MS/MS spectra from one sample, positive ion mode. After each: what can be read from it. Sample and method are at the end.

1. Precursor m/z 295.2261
67.0541;5600 [C5H7+],69.0698;2658 [C5H9+],71.0854;4929 [C5H11+],79.0540;2495 [C6H7+],81.0697;5439 [C6H9+],83.0852;3274 [C6H11+],93.0696;4233 [C7H9+],95.0852;4729 [C7H11+],97.1009;2968 [C7H13+ (loss of C11H18O3)],99.0801;5229 [C6H11O+ (loss of C12H20O2)],107.0852;3637 [C8H11+ (loss of C10H20O3)],109.1009;3388 [C8H13+ (loss of C10H18O3)],119.0851;2198 [C9H11+ (loss of C9H20O3)],121.1008;3476,125.0957;3479 [C8H13O+ (loss of C10H18O2)],133.1008;2474 [C10H13+ (loss of C8H18O3)],135.1164;2998 [C10H15+ (loss of C8H16O3)],151.1113;4316 [C10H15O+ (loss of C8H16O2)],161.1320;2522 [C12H17+ (loss of C6H14O3)],235.1320;3581,277.2153;9999 [C18H29O2+ (loss of H2O)],278.2466;5766
Annotation: C18H30O3, seen as [M+H]+: FA 18:3;O. Belongs to fatty acid. Retention time: 5.2 min.

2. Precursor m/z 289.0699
81.0696;80,93.0696;88 [C7H9+ (loss of C8H4O6)],95.0852;115,105.0696;78 [C8H9+ (loss of C7H4O6)],107.0488;1614 [C7H7O+ (loss of C8H6O5)],113.0593;132,119.0851;104,133.1008;81,151.0726;77,157.1005;75 [C12H13+ (loss of C3O6)],165.0541;119 [C9H9O3+ (loss of C6H4O3)],167.1060;104,183.0646;652,195.0986;89,215.0697;226 [C13H11O3+ (loss of C2H2O3)],243.0643;1085 [C14H11O4+ (loss of CH2O2)],244.0679;86,257.0437;114 [C14H9O5+ (loss of CH4O)],271.0594;1384 [C15H11O5+ (loss of H2O)],271.1691;141,272.0624;147,289.0699;9999 [C15H13O6+ (precursor)]
Annotation: Likely formula C15H12O6 ([M+H]+, ion C15H13O6+). Retention time: 4.9 min.

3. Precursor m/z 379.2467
81.0697;2156 [C6H9+],95.0489;6210 [C6H7O+],95.0852;2851 [C7H11+],102.0547;3952,107.0853;2370 [C8H11+],109.1009;4140 [C8H13+],119.0852;3620 [C9H11+],121.1008;5136,123.0437;8354 [C7H7O2+],133.1008;2644 [C10H13+],145.1008;3010 [C11H13+],147.1165;2593 [C11H15+],153.0655;2469,155.0699;4755 [C8H11O3+],187.1476;4194 [C14H19+ (loss of C8H16O5)],189.1633;7641 [C14H21+ (loss of C8H14O5)],235.1317;2329 [C14H19O3+ (loss of C8H16O2)],249.1228;4643,293.1891;2339 [C21H25O+ (loss of CH10O4)],311.1993;3215 [C21H27O2+ (loss of CH8O3)],343.2255;9999 [C22H31O3+ (loss of 2 H2O)],361.2372;5112 [C22H33O4+ (loss of H2O)]
Annotation: Likely formula C22H34O5 ([M+H]+, ion C22H35O5+). Likely class: Prenol lipids. Retention time: 4.9 min.

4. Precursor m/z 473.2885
69.0698;4753 [C5H9+],71.0491;5556 [C4H7O+],71.0854;4568 [C5H11+],81.0697;9999 [C6H9+],83.0853;4263 [C6H11+],93.0697;4735 [C7H9+],95.0853;8124 [C7H11+],99.0802;8098 [C6H11O+],107.0854;7038 [C8H11+],109.0646;5974 [C7H9O+],109.1010;6345 [C8H13+],111.0802;4533 [C7H11O+],121.1008;5736,123.1166;7669 [C9H15+],135.1163;4822 [C10H15+],159.1166;4091 [C12H15+],161.0957;4359 [C11H13O+],165.1272;4748 [C11H17O+],189.0908;7219 [C12H13O2+],437.2682;4766 [C28H37O4+ (loss of 2 H2O)],455.2338;4369,455.2794;5704 [C28H39O5+ (loss of H2O)]
Annotation: Best ion formula, uncertain: C28H41O6+. Retention time: 5.0 min.

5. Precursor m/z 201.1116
67.0542;915 [C5H7+ (loss of C5H10O4)],79.0541;3217 [C6H7+ (loss of C4H10O4)],81.0697;1719 [C6H9+ (loss of C4H8O4)],91.0539;911 [C7H7+ (loss of C3H10O4)],93.0697;3650 [C7H9+ (loss of C3H8O4)],95.0853;2091 [C7H11+ (loss of C3H6O4)],107.0853;1101 [C8H11+ (loss of C2H6O4)],109.1009;2235 [C8H13+ (loss of C2H4O4)],119.0852;3437 [C9H11+ (loss of CH6O4)],121.1008;2285,123.0438;961 [C7H7O2+ (loss of C3H10O2)],123.0800;1172 [C8H11O+ (loss of C2H6O3)],131.0854;937,137.0958;2937 [C9H13O+ (loss of CH2O2 + H2O)],145.1009;3049,147.0801;2949 [C10H11O+ (loss of 3 H2O)],155.0961;1064,158.0525;2607,159.1164;3037,165.0906;9999 [C10H13O2+ (loss of 2 H2O)],183.1018;5205 [C10H15O3+ (loss of H2O)],201.1119;4294 [C10H17O4+ (precursor)]
Annotation: Ion formula C10H17O4+; adduct and structure open. Retention time: 5.0 min.

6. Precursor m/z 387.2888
67.0542;2711 [C5H7+],69.0697;2435,81.0697;8581 [C6H9+],93.0696;5708 [C7H9+],95.0853;9999 [C7H11+],105.0697;4089 [C8H9+],107.0852;6723 [C8H11+],109.1009;6380 [C8H13+],119.0852;5971 [C9H11+],121.1008;5724,123.1164;4017,133.1008;4460 [C10H13+],135.1164;4849 [C10H15+],145.1009;3684 [C11H13+],147.0799;2564,147.1164;4087 [C11H15+],149.1320;3225 [C11H17+],159.1163;3786 [C12H15+],161.1321;4033 [C12H17+],173.1319;2873 [C13H17+],369.2791;5703 [C25H37O2+ (loss of H2O)],387.2929;8501 [C25H39O3+ (precursor)]
Annotation: Tentative: 9-acetyl-17-hydroxy-10,14-dimethyl-20-oxahexacyclo[11.9.0.0<2,10>.0<4,9>.0<14, 19>.0<19,21>]docosane (C25H38O3, [M+H]+), C1C(O)CCC2(C)C3CCC4(C)C(CC5CCCCC54C(C)=O)C3CC3OC132, or a close isomer. (Lipids and lipid-like molecules / Steroids and steroid derivatives). Retention time: 5.2 min.

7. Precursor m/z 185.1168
57.0700;806 [C4H9+ (loss of C6H8O3)],67.0542;2636 [C5H7+ (loss of C5H10O3)],79.0540;1509 [C6H7+ (loss of C4H10O3)],81.0697;9999 [C6H9+ (loss of C4H8O3)],93.0696;1903 [C7H9+ (loss of C3H8O3)],95.0852;825 [C7H11+ (loss of C3H6O3)],97.0646;498 [C6H9O+ (loss of C4H8O2)],102.0547;648,102.0911;734,111.0438;434 [C6H7O2+ (loss of C4H10O)],121.1008;9223,122.1041;559,123.1164;3159 [C9H15+ (loss of CH2O3)],125.0593;1910 [C7H9O2+ (loss of C3H8O)],131.0851;562 [C10H11+ (loss of 3 H2O)],139.0750;1085 [C8H11O2+ (loss of C2H6O)],139.1113;855 [C9H15O+ (loss of CH2O2)],149.0956;1941 [C10H13O+ (loss of 2 H2O)],167.0698;617,167.1061;5805 [C10H15O2+ (loss of H2O)],168.1097;428,185.1165;7714 [C10H17O3+ (precursor)]
Annotation: Likely formula C10H16O3 ([M+H]+, ion C10H17O3+). Retention time: 4.9 min.

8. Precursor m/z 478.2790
81.0697;2042 [C6H9+],85.0645;2383 [C5H9O+],95.0852;2065 [C7H11+],109.0645;3801 [C7H9O+],111.0801;2169 [C7H11O+],157.1006;2178 [C12H13+],159.1163;3620 [C12H15+],170.1171;3423 [C9H16NO2+],186.1120;9999 [C9H16NO3+],199.1112;2959 [C14H15O+],214.1068;7206 [C10H16NO4+],221.1161;2120 [C13H17O3+],229.1580;5122 [C16H21O+],231.1372;2007 [C15H19O2+],257.1529;3171 [C17H21O2+],275.1629;1952 [C17H23O3+],306.1691;2261 [C17H24NO4+ (loss of C9H16O3)],442.2572;2245 [C26H36NO5+ (loss of 2 H2O)],443.2772;2973,460.2679;2859 [C26H38NO6+ (loss of H2O)],461.2904;2323,478.2801;4890 [C26H40NO7+ (precursor)]
Annotation: Ion formula C26H40NO7+; adduct and structure open. Retention time: 5.1 min.

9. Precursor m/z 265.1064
59.0493;1005 [C3H7O+],81.0698;707 [C6H9+ (loss of C8H8O5)],83.0489;2561 [C5H7O+ (loss of C9H10O4)],95.0852;1061 [C7H11+ (loss of C7H6O5)],109.1009;665 [C8H13+ (loss of C6H4O5)],131.0852;912 [C10H11+ (loss of C4H6O5)],135.0437;1184 [C8H7O2+ (loss of C6H10O3)],139.0386;9999 [C7H7O3+ (loss of C7H10O2)],149.0957;635 [C10H13O+ (loss of C4H4O4)],159.0799;875 [C11H11O+ (loss of C3H6O4)],168.0776;3071 [C9H12O3+•],175.1112;1423 [C12H15O+ (loss of C2H2O4)],177.0905;792 [C11H13O2+ (loss of C3H4O3)],191.1062;1111 [C12H15O2+ (loss of C2H2O3)],203.1061;9101 [C13H15O2+ (loss of CH2O3)],204.1096;757,219.1008;1394 [C13H15O3+ (loss of CH2O2)],234.1242;1373,234.1482;1673,247.0957;3838 [C14H15O4+ (loss of H2O)],247.1681;930,265.1061;8334 [C14H17O5+ (precursor)]
Annotation: Ion formula C14H17O5+; adduct and structure open. Retention time: 4.9 min.

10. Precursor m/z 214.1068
57.0700;1235 [C4H9+ (loss of C6H7NO4)],69.0698;357,81.0697;475 [C6H9+ (loss of C4H7NO4)],83.0852;300,85.0645;752 [C5H9O+ (loss of C5H7NO3)],86.0962;696 [C5H12N+ (loss of C5H4O4)],88.0753;306,95.0853;572 [C7H11+ (loss of C3H5NO4)],102.0184;292,140.0337;356,143.0851;482,145.1008;881,155.0699;283,157.1006;482,159.1164;509,171.1163;644,172.0963;9999 [C8H14NO3+ (loss of C2H2O)],173.0997;419,173.1319;754,184.0753;601,196.0962;426 [C10H14NO3+ (loss of H2O)],214.1065;4653 [C10H16NO4+ (precursor)]
Annotation: Ion formula C10H16NO4+; adduct and structure open. Retention time: 5.0 min.

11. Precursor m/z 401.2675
81.0697;7270 [C6H9+],93.0697;8051 [C7H9+],95.0853;9999 [C7H11+],105.0696;5478 [C8H9+],107.0852;7807 [C8H11+],109.1009;4936 [C8H13+],119.0853;6332 [C9H11+],121.1008;6469,133.1008;5517 [C10H13+],135.1164;4157 [C10H15+],145.1008;4914 [C11H13+],147.1164;5493 [C11H15+],157.1008;3847 [C12H13+],159.1164;5829 [C12H15+],161.1321;3391 [C12H17+],171.1161;3703 [C13H15+],199.1112;3679 [C14H15O+],213.1632;3503,247.1673;3813,365.2462;4511 [C25H33O2+ (loss of 2 H2O)],383.2586;6699,401.2687;6279 [C25H37O4+ (precursor)]
Annotation: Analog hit: terpestacin | CC1=CCC2(C)C(=O)C(=O)C(=C(C)CO)C2CCC(C)C(O)CCC(C)=CCC1 | [M+H]+ | delta -2.0157 | -H2. So [M+H]+ of C25H36O4. Most simply two fewer hydrogens (one more ring or double bond), position undetermined. The link is tentative. Retention time: 4.9 min.

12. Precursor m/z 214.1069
57.0700;1249 [C4H9+ (loss of C6H7NO4)],67.0541;374,69.0697;432 [C5H9+ (loss of C5H7NO4)],81.0697;591 [C6H9+ (loss of C4H7NO4)],85.0645;763 [C5H9O+ (loss of C5H7NO3)],86.0961;706 [C5H12N+ (loss of C5H4O4)],88.0756;256,93.0696;348,95.0852;673 [C7H11+ (loss of C3H5NO4)],102.0182;289,107.0852;310,109.1009;246,121.1008;246,139.0728;251,140.0336;310,145.1006;261,154.0856;267,157.1004;244,172.0962;9999 [C8H14NO3+ (loss of C2H2O)],173.0997;508,196.0960;512 [C10H14NO3+ (loss of H2O)],214.1069;3369 [C10H16NO4+ (precursor)]
Annotation: Ion formula C10H16NO4+; adduct and structure open. Retention time: 5.2 min.

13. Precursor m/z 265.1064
81.0696;764 [C6H9+ (loss of C8H8O5)],83.0489;2981 [C5H7O+ (loss of C9H10O4)],93.0696;873 [C7H9+ (loss of C7H8O5)],95.0853;1090 [C7H11+ (loss of C7H6O5)],107.0853;568 [C8H11+ (loss of C6H6O5)],109.1011;716 [C8H13+ (loss of C6H4O5)],121.0642;651 [C8H9O+ (loss of C6H8O4)],131.0853;871 [C10H11+ (loss of C4H6O5)],135.0437;898 [C8H7O2+ (loss of C6H10O3)],139.0386;9999 [C7H7O3+ (loss of C7H10O2)],145.1009;631 [C11H13+ (loss of C3H4O5)],159.0800;883 [C11H11O+ (loss of C3H6O4)],168.0777;3327 [C9H12O3+•],173.0955;607 [C12H13O+ (loss of C2H4O4)],175.1112;814 [C12H15O+ (loss of C2H2O4)],177.0904;698 [C11H13O2+ (loss of C3H4O3)],188.0829;534,191.1060;1126 [C12H15O2+ (loss of C2H2O3)],203.1061;7695 [C13H15O2+ (loss of CH2O3)],219.1009;1018 [C13H15O3+ (loss of CH2O2)],247.0956;3271 [C14H15O4+ (loss of H2O)],265.1066;6152 [C14H17O5+ (precursor)]
Annotation: Ion formula C14H17O5+; adduct and structure open. Retention time: 5.1 min.

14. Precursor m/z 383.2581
81.0697;1504 [C6H9+],93.0696;1843 [C7H9+],95.0852;1924 [C7H11+],105.0696;1021 [C8H9+],107.0852;2722 [C8H11+],109.1009;1553 [C8H13+],119.0852;1251 [C9H11+],121.1008;2164,123.1165;781 [C9H15+],133.1008;1321 [C10H13+],135.1165;1942 [C10H15+],145.1008;1686 [C11H13+],147.1164;1400 [C11H15+],149.1321;4646 [C11H17+],161.1320;905 [C12H17+],189.1632;2295 [C14H21+ (loss of C11H14O3)],196.1332;729,203.1789;1339,213.1631;860 [C16H21+ (loss of C9H14O3)],233.1164;1760,365.2463;2127 [C25H33O2+ (loss of H2O)],383.2568;9999 [C25H35O3+ (precursor)]
Annotation: Level 3: related to the [M+H-H2O]+ ion of terpestacin, CC1=CCC2(C)C(=O)C(O)=C(C(C)CO)C2CC=C(C)C(O)CCC(C)=CCC1, with -H2 (-2.0157 Da). That gives C25H35O3+. The link is tentative. May be an in-source fragment of scan 11. Retention time: 5.0 min.

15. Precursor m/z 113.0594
53.0024;162,55.0180;88,56.0496;78,58.0652;121,67.0542;272 [C5H7+ (loss of CH2O2)],68.0493;214,69.0334;6503 [C4H5O+ (loss of C2H4O)],69.0698;322 [C5H9+ (loss of CO2)],70.0286;309,70.0368;185,70.0650;581,71.0490;141,72.0807;139,79.0540;332,85.0645;82,86.0599;66,95.0488;166,95.0855;144,96.0076;166,96.0805;1019,97.0647;121,113.0594;9999 [C6H9O2+ (precursor)]
Annotation: Ion formula C6H9O2+; adduct and structure open. Retention time: 5.1 min.
Chance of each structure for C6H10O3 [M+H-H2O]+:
- (Hydroxyethyl)methacrylate, C=C(C)C(=O)OCCO 0.39
- something else 0.61

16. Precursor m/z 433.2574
79.0540;820 [C6H7+],81.0697;2076 [C6H9+],93.0696;2419 [C7H9+],95.0853;1616 [C7H11+],105.0697;955 [C8H9+],107.0852;1383 [C8H11+],109.0646;952 [C7H9O+],109.1009;1068 [C8H13+],119.0851;1087 [C9H11+],121.1008;9999,133.1010;952 [C10H13+],139.1113;1492 [C9H15O+],145.1008;849 [C11H13+],147.1163;792 [C11H15+],157.1005;744 [C12H13+],159.1164;1722 [C12H15+],177.0891;737,214.1068;1025,397.2358;1448 [C25H33O4+ (loss of 2 H2O)],398.2329;768,415.2466;1201 [C25H35O5+ (loss of H2O)],433.2620;2014 [C25H37O6+ (precursor)]
Annotation: Ion formula C25H37O6+; adduct and structure open. Retention time: 4.8 min.

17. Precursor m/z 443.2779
81.0697;747 [C6H9+],85.0645;1726 [C5H9O+],95.0853;975 [C7H11+],107.0852;756 [C8H11+],109.0645;1013 [C7H9O+],113.0594;1317 [C6H9O2+],121.0645;1567 [C8H9O+],121.1009;688,123.0801;738 [C8H11O+],161.0957;685 [C11H13O+],173.0957;2019 [C12H13O+],179.1061;1178 [C11H15O2+],217.1580;2035 [C15H21O+],245.1529;957 [C16H21O2+ (loss of C11H18O3)],265.1579;2253 [C19H21O+ (loss of C8H18O4)],283.1688;881 [C19H23O2+ (loss of C8H16O3)],295.2044;720 [C21H27O+ (loss of C6H12O4)],367.2255;1201 [C24H31O3+ (loss of C3H8O2)],383.2570;1027 [C25H35O3+ (loss of C2H4O2)],407.2562;1867 [C27H35O3+ (loss of 2 H2O)],425.2667;2218 [C27H37O4+ (loss of H2O)],443.2781;9999 [C27H39O5+ (precursor)]
Annotation: Ion formula C27H39O5+; adduct and structure open. Retention time: 5.1 min.

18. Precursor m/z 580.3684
58.0653;2129 [C3H8N+],70.0650;716 [C4H8N+],114.0546;1043 [C5H8NO2+],157.0967;3342 [C7H13N2O2+],166.1221;843,175.1072;1330 [C7H15N2O3+],185.1275;524 [C9H17N2O2+],194.1170;9999 [C11H16NO2+],195.1205;571,212.1275;1472 [C11H18NO3+],255.1695;715 [C13H23N2O3+],271.1645;1174 [C13H23N2O4+],279.2058;651 [C16H27N2O2+],283.1644;761 [C14H23N2O4+],340.2220;928 [C17H30N3O4+],368.2542;1354 [C19H34N3O4+],439.2899;640,453.3056;6074 [C23H41N4O5+ (loss of C6H9NO2)],454.3086;851,481.3003;3237 [C24H41N4O6+ (loss of C5H9NO)],552.3741;2306 [C28H50N5O6+ (loss of CO)],580.3683;3488 [C29H50N5O7+ (precursor)]
Annotation: Neutral formula C29H49N5O7 ([M+H]+); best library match 3-L-Valinedestruxin B, SMILES CCC(C)C1NC(=O)C2CCCN2C(=O)C(CC(C)C)OC(=O)CCNC(=O)C(C)N(C)C(=O)C(C(C)C)NC1=O. No standard was run, so an isomer is possible. Retention time: 5.2 min.

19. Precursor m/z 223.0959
93.0696;407 [C7H9+ (loss of C5H6O4)],95.0853;353,111.0438;4162 [C6H7O2+ (loss of C6H8O2)],113.9634;392,119.0852;445 [C9H11+ (loss of C3H4O4)],135.0438;406 [C8H7O2+ (loss of C4H8O2)],141.9582;337,145.0644;1348 [C10H9O+ (loss of C2H6O3)],147.0800;654 [C10H11O+ (loss of C2H4O3)],149.0594;415 [C9H9O2+ (loss of C3H6O2)],149.0956;352,153.0905;514 [C9H13O2+ (loss of C3H2O2)],159.9687;463,163.0748;540 [C10H11O2+ (loss of C2H4O2)],173.0592;623 [C11H9O2+ (loss of CH6O2)],177.0906;569 [C11H13O2+ (loss of CH2O2)],179.1062;527 [C11H15O2+ (loss of CO2)],181.0854;9999 [C10H13O3+ (loss of C2H2O)],182.0890;545,191.0697;764 [C11H11O3+ (loss of CH4O)],205.0853;1131 [C12H13O3+ (loss of H2O)],223.0958;8241 [C12H15O4+ (precursor)]
Annotation: Ion formula C12H15O4+; adduct and structure open. Retention time: 5.1 min.

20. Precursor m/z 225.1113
93.0696;657 [C7H9+ (loss of C5H8O4)],105.0696;771 [C8H9+ (loss of C4H8O4)],109.0645;887 [C7H9O+ (loss of C5H8O3)],111.0437;765 [C6H7O2+ (loss of C6H10O2)],113.0594;4921 [C6H9O2+ (loss of C6H8O2)],119.0853;700 [C9H11+ (loss of C3H6O4)],123.0437;1675 [C7H7O2+ (loss of C5H10O2)],123.0801;872 [C8H11O+ (loss of C4H6O3)],137.0958;1031 [C9H13O+ (loss of C3H4O3)],139.0750;1899 [C8H11O2+ (loss of C4H6O2)],151.0746;612 [C9H11O2+ (loss of C3H6O2)],163.0723;1227,165.0905;3044 [C10H13O2+ (loss of C2H4O2)],167.0698;1219 [C9H11O3+ (loss of C3H6O)],179.1061;1954 [C11H15O2+ (loss of CH2O2)],181.0856;669 [C10H13O3+ (loss of C2H4O)],182.0890;1920,183.1030;985,184.0960;4360,207.1010;3015 [C12H15O3+ (loss of H2O)],207.1359;663,225.1113;9999 [C12H17O4+ (precursor)]
Annotation: Ion formula C12H17O4+; adduct and structure open. Retention time: 5.0 min.

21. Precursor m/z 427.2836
67.0542;1787 [C5H7+],85.0646;5742 [C5H9O+],95.0853;2300 [C7H11+],107.0852;1655 [C8H11+],113.0594;3300 [C6H9O2+],123.0800;1943 [C8H11O+],143.0853;1492 [C11H11+],159.1165;1632 [C12H15+],214.1070;3574,249.1633;1544 [C19H21+ (loss of C8H18O4)],253.1944;2898 [C19H25+ (loss of C8H14O4)],267.1736;5048 [C19H23O+ (loss of C8H16O3)],269.1892;1930 [C19H25O+ (loss of C8H14O3)],285.1842;3413 [C19H25O2+ (loss of C8H14O2)],295.2043;1899 [C21H27O+ (loss of C6H12O3)],297.2199;1892 [C21H29O+ (loss of C6H10O3)],313.0697;6899,391.2615;3257 [C27H35O2+ (loss of 2 H2O)],408.2578;1510,409.2720;9999 [C27H37O3+ (loss of H2O)],410.2752;2104,427.2830;8280 [C27H39O4+ (precursor)]
Annotation: Ion formula C27H39O4+; adduct and structure open. Likely class: Steroids and steroid derivatives. Retention time: 5.0 min.

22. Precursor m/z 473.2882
69.0698;5106 [C5H9+],71.0490;6453 [C4H7O+],81.0697;8739 [C6H9+],83.0853;5294 [C6H11+],93.0696;5198 [C7H9+],95.0853;8048 [C7H11+],97.0645;4616 [C6H9O+],107.0853;7199 [C8H11+],109.0645;8429 [C7H9O+],109.1008;5792 [C8H13+],111.0802;6641 [C7H11O+],119.0853;4730 [C9H11+],121.0645;4410 [C8H9O+],121.1008;5411,123.1165;5965 [C9H15+],161.0957;4387 [C11H13O+],189.0905;4964 [C12H13O2+],215.1427;6163 [C15H19O+],231.1368;4613 [C15H19O2+],413.2296;8068 [C25H33O5+ (loss of C3H8O)],455.2856;6026,473.2901;9999 [C28H41O6+ (precursor)]
Annotation: Ion formula C28H41O6+; adduct and structure open. Retention time: 5.2 min.

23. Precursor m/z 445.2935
85.0646;1345 [C5H9O+],97.0645;1442 [C6H9O+],107.0853;786 [C8H11+],113.0594;1224 [C6H9O2+],123.0800;992 [C8H11O+],133.1007;842 [C10H13+],157.1007;906 [C12H13+],159.1163;828 [C12H15+],161.1320;909 [C12H17+],214.1068;2075,253.1944;1608 [C19H25+ (loss of C8H16O5)],267.1736;3064 [C19H23O+ (loss of C8H18O4)],271.2047;2502 [C19H27O+ (loss of C8H14O4)],285.1841;2038 [C19H25O2+ (loss of C8H16O3)],297.2202;1099 [C21H29O+ (loss of C6H12O4)],313.2153;1265 [C21H29O2+ (loss of C6H12O3)],351.2302;898 [C24H31O2+ (loss of C3H10O3)],391.2618;1821 [C27H35O2+ (loss of 3 H2O)],409.2722;9999 [C27H37O3+ (loss of 2 H2O)],410.2754;1686,427.2826;3908 [C27H39O4+ (loss of H2O)],445.2948;7914 [C27H41O5+ (precursor)]
Annotation: Ion formula C27H41O5+; adduct and structure open. Likely class: Steroids and steroid derivatives. Retention time: 5.0 min.

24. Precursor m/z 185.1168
57.0700;870 [C4H9+ (loss of C6H8O3)],67.0542;2710 [C5H7+ (loss of C5H10O3)],79.0540;1421 [C6H7+ (loss of C4H10O3)],81.0697;9999 [C6H9+ (loss of C4H8O3)],84.9595;447,93.0696;2038 [C7H9+ (loss of C3H8O3)],95.0853;752 [C7H11+ (loss of C3H6O3)],97.0645;503 [C6H9O+ (loss of C4H8O2)],102.0547;655,102.0911;759,121.1009;9184,122.1041;576,123.1165;3073 [C9H15+ (loss of CH2O3)],125.0593;1935 [C7H9O2+ (loss of C3H8O)],131.0852;497 [C10H11+ (loss of 3 H2O)],139.0750;1127 [C8H11O2+ (loss of C2H6O)],139.1114;780 [C9H15O+ (loss of CH2O2)],149.0957;1947 [C10H13O+ (loss of 2 H2O)],167.0699;641,167.1062;5703 [C10H15O2+ (loss of H2O)],168.1097;411,185.1166;7299 [C10H17O3+ (precursor)]
Annotation: Likely formula C10H16O3 ([M+H]+, ion C10H17O3+). Retention time: 5.1 min.

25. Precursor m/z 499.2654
93.0307;57,161.0565;100,161.1318;56,173.0568;283 [C9H10NaO2+],178.0958;204,232.0701;64,233.0777;2700 [C11H14NaO4+],234.0848;646 [C11H15NaO4+•],315.1559;363 [C17H24NaO4+ (loss of C10H16O3)],343.1504;537 [C18H24NaO5+ (loss of C9H16O2)],344.1570;222,438.2227;71,439.2436;212 [C25H36NaO5+ (loss of C2H4O2)],440.2440;84,481.2520;327,482.2510;100,499.2640;9999 [C27H40NaO7+ (precursor)]
Annotation: Likely formula C27H40O7 ([M+Na]+, ion C27H40NaO7+). Retention time: 5.1 min.
Chance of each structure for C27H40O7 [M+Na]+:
- asnovolin I, COC(=O)CCC1(C)C(C(C)(C)O)CCC(C)C12CC1(C)C(C)=C(C(=O)OC)C(=O)C(C)=C1O2 0.13
- something else 0.87

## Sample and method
Source: Alternaria
Acquired on: Q Exactive
Preparation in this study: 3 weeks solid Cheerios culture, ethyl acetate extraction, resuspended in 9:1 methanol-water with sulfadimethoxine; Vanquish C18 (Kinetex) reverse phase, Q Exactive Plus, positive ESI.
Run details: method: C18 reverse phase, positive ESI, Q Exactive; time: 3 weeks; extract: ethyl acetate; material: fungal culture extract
Dataset: Chemical and Genetic Fungal Diversity
